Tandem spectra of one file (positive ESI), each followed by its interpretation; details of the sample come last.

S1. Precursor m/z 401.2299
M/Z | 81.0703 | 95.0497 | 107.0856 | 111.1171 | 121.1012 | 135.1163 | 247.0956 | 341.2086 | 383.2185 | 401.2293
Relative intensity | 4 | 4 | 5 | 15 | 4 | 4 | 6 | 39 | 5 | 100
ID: C22H34NaO5+; most likely C22H34O5 as [M+Na]+. No structure assigned. RT 9.8 min.
Assigned peaks: 401.2293: C22H34NaO5+ (precursor) | 341.2086: C20H30NaO3+ (loss of C2H4O2) | 135.1163: C10H15+ | 121.1012: C9H13+ | 111.1171: C8H15+ | 107.0856: C8H11+ | 95.0497: C6H7O+ | 81.0703: C6H9+

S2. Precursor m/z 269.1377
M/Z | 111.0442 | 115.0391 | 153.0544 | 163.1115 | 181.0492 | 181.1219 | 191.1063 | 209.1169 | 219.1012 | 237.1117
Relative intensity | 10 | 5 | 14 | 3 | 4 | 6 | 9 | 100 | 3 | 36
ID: C14H21O5+; most likely C14H20O5 as [M+H]+. No structure assigned. RT 9.9 min.
Assigned peaks: 237.1117: C13H17O4+ (loss of CH4O) | 209.1169: C12H17O3+ (loss of C2H4O2) | 191.1063: C12H15O2+ (loss of C2H6O3) | 181.1219: C11H17O2+ (loss of C3H4O3) | 181.0492: C9H9O4+ (loss of C5H12O) | 153.0544: C8H9O3+ (loss of C6H12O2) | 115.0391: C5H7O3+ (loss of C9H14O2) | 111.0442: C6H7O2+ (loss of C8H14O3)
Structure candidates for C14H20O5 [M+H]+, most likely first: methyl 5-(4,4-dimethyl-2,6-dioxocyclohexyl)-5-oxopentanoate, COC(=O)CCCC(=O)C1C(=O)CC(C)(C)CC1=O (18%) | COC(=O)CC1CCOC(=O)C12CC(C)(C)CC2=O (12%) | COC(=O)CCC(O)=C1C(=O)CC(C)(C)C(C)C1=O (in silico) (4%) | not listed (66%)

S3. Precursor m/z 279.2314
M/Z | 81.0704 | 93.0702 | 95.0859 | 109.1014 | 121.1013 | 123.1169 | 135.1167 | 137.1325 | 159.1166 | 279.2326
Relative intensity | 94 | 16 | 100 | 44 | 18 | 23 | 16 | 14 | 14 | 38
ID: C18H30O2, seen as [M+H]+: FA 18:3. RT 10.1 min.
Assigned peaks: 279.2326: C18H31O2+ (precursor) | 137.1325: C10H17+ (loss of C8H14O2) | 135.1167: C10H15+ (loss of C8H16O2) | 123.1169: C9H15+ (loss of C9H16O2) | 121.1013: C9H13+ (loss of C9H18O2) | 109.1014: C8H13+ (loss of C10H18O2) | 95.0859: C7H11+ (loss of C11H20O2) | 93.0702: C7H9+ (loss of C11H22O2) | 81.0704: C6H9+ (loss of C12H22O2)

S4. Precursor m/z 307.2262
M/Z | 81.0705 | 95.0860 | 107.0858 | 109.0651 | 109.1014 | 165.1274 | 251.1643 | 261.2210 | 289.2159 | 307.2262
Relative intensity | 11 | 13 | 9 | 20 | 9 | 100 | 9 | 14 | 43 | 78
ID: Composition C19H31O3+; not identified further. RT 10.0 min.
Assigned peaks: 307.2262: C19H31O3+ (precursor) | 289.2159: C19H29O2+ (loss of H2O) | 261.2210: C18H29O+ (loss of CH2O2) | 251.1643: C15H23O3+ (loss of C4H8) | 165.1274: C11H17O+ (loss of C8H14O2) | 109.1014: C8H13+ (loss of C11H18O3) | 109.0651: C7H9O+ (loss of C12H22O2) | 107.0858: C8H11+ | 95.0860: C7H11+ | 81.0705: C6H9+

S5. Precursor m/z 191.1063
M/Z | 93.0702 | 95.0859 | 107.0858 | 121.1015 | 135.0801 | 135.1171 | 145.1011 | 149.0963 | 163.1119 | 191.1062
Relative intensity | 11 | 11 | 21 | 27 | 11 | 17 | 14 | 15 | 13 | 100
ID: Composition C12H15O2+; not identified further. RT 10.0 min.
Assigned peaks: 191.1062: C12H15O2+ (precursor) | 163.1119: C11H15O+ (loss of CO) | 149.0963: C10H13O+ (loss of C2H2O) | 145.1011: C11H13+ (loss of CH2O2) | 135.1171: C10H15+ (loss of C2O2) | 121.1015: C9H13+ (loss of C3H2O2) | 107.0858: C8H11+ (loss of C4H4O2) | 95.0859: C7H11+ (loss of C5H4O2) | 93.0702: C7H9+ (loss of C5H6O2)

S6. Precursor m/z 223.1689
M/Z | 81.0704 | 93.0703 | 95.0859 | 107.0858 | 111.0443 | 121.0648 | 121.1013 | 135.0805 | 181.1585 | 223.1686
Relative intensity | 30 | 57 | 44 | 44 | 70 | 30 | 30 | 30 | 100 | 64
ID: Composition C14H23O2+; not identified further. RT 9.9 min.
Assigned peaks: 223.1686: C14H23O2+ (precursor) | 181.1585: C12H21O+ (loss of C2H2O) | 121.1013: C9H13+ (loss of C5H10O2) | 121.0648: C8H9O+ (loss of C6H14O) | 111.0443: C6H7O2+ (loss of C8H16) | 107.0858: C8H11+ (loss of C6H12O2) | 95.0859: C7H11+ (loss of C7H12O2) | 93.0703: C7H9+ (loss of C7H14O2) | 81.0704: C6H9+ (loss of C8H14O2)

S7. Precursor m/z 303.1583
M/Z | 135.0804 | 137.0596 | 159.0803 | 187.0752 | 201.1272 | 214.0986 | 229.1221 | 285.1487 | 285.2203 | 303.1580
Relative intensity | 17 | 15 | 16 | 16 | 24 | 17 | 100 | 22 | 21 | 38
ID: Composition C18H23O4+; not identified further. Class: Prenol lipids. RT 10.0 min.
Assigned peaks: 303.1580: C18H23O4+ (precursor) | 285.1487: C18H21O3+ (loss of H2O) | 229.1221: C15H17O2+ (loss of C3H6O2) | 214.0986: C14H14O2+• | 201.1272: C14H17O+ (loss of C4H6O3) | 187.0752: C12H11O2+ (loss of C6H12O2) | 159.0803: C11H11O+ (loss of C7H12O3) | 137.0596: C8H9O2+ (loss of C10H14O2)

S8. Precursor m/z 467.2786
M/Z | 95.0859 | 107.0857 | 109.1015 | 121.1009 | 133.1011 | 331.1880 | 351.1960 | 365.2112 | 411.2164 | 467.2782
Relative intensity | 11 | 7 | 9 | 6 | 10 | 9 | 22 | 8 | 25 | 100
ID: Composition C29H39O5+; not identified further. RT 10.2 min.
Assigned peaks: 467.2782: C29H39O5+ (precursor) | 411.2164: C25H31O5+ (loss of C4H8) | 365.2112: C24H29O3+ (loss of C5H10O2) | 351.1960: C23H27O3+ (loss of C6H12O2) | 133.1011: C10H13+ | 121.1009: C9H13+ | 109.1015: C8H13+ | 107.0857: C8H11+ | 95.0859: C7H11+

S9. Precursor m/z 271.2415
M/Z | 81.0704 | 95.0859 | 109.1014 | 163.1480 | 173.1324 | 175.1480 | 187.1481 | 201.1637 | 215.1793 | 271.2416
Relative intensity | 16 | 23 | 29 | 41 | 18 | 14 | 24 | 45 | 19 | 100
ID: Composition C20H31+; not identified further. RT 10.0 min.
Assigned peaks: 271.2416: C20H31+ (precursor) | 215.1793: C16H23+ (loss of C4H8) | 201.1637: C15H21+ (loss of C5H10) | 187.1481: C14H19+ (loss of C6H12) | 175.1480: C13H19+ (loss of C7H12) | 173.1324: C13H17+ (loss of C7H14) | 163.1480: C12H19+ (loss of C8H12) | 109.1014: C8H13+ (loss of C12H18) | 95.0859: C7H11+ (loss of C13H20) | 81.0704: C6H9+ (loss of C14H22)

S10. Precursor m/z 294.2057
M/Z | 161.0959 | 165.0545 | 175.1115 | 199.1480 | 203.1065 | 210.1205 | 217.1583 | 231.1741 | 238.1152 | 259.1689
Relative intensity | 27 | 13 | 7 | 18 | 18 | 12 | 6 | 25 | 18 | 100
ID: C17H28NO3+; most likely C17H24O3 as [M+NH4]+. No structure assigned. RT 10.0 min.
Assigned peaks: 259.1689: C17H23O2+ (loss of H2O + NH3) | 231.1741: C16H23O+ (loss of CH5NO2) | 217.1583: C15H21O+ (loss of C2H7NO2) | 199.1480: C15H19+ (loss of C2H9NO3) | 175.1115: C12H15O+ (loss of C5H13NO2) | 165.0545: C9H9O3+ (loss of C8H19N) | 161.0959: C11H13O+ (loss of C6H15NO2)

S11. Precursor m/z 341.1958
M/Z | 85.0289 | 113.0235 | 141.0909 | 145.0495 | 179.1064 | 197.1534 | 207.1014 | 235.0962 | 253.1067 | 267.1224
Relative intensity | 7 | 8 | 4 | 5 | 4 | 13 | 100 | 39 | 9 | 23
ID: C18H29O6+; most likely C18H28O6 as [M+H]+. No structure assigned. RT 9.8 min.
Assigned peaks: 267.1224: C14H19O5+ (loss of C4H10O) | 253.1067: C13H17O5+ (loss of C5H12O) | 207.1014: C12H15O3+ (loss of C6H14O3) | 197.1534: C12H21O2+ (loss of C6H8O4) | 179.1064: C11H15O2+ (loss of C7H14O4) | 145.0495: C6H9O4+ (loss of C12H20O2) | 113.0235: C5H5O3+ | 85.0289: C4H5O2+

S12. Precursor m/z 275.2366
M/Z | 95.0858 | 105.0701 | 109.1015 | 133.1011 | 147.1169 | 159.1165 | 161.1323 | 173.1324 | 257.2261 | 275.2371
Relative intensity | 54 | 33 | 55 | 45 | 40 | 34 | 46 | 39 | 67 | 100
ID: Composition C19H31O+; not identified further. RT 9.9 min.
Assigned peaks: 275.2371: C19H31O+ (precursor) | 257.2261: C19H29+ (loss of H2O) | 173.1324: C13H17+ (loss of C6H14O) | 161.1323: C12H17+ (loss of C7H14O) | 159.1165: C12H15+ (loss of C7H16O) | 147.1169: C11H15+ (loss of C8H16O) | 133.1011: C10H13+ (loss of C9H18O) | 109.1015: C8H13+ (loss of C11H18O) | 105.0701: C8H9+ (loss of C11H22O) | 95.0858: C7H11+ (loss of C12H20O)

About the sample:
Source given for the study: environmental samples
Instrument: Q Exactive
Preparation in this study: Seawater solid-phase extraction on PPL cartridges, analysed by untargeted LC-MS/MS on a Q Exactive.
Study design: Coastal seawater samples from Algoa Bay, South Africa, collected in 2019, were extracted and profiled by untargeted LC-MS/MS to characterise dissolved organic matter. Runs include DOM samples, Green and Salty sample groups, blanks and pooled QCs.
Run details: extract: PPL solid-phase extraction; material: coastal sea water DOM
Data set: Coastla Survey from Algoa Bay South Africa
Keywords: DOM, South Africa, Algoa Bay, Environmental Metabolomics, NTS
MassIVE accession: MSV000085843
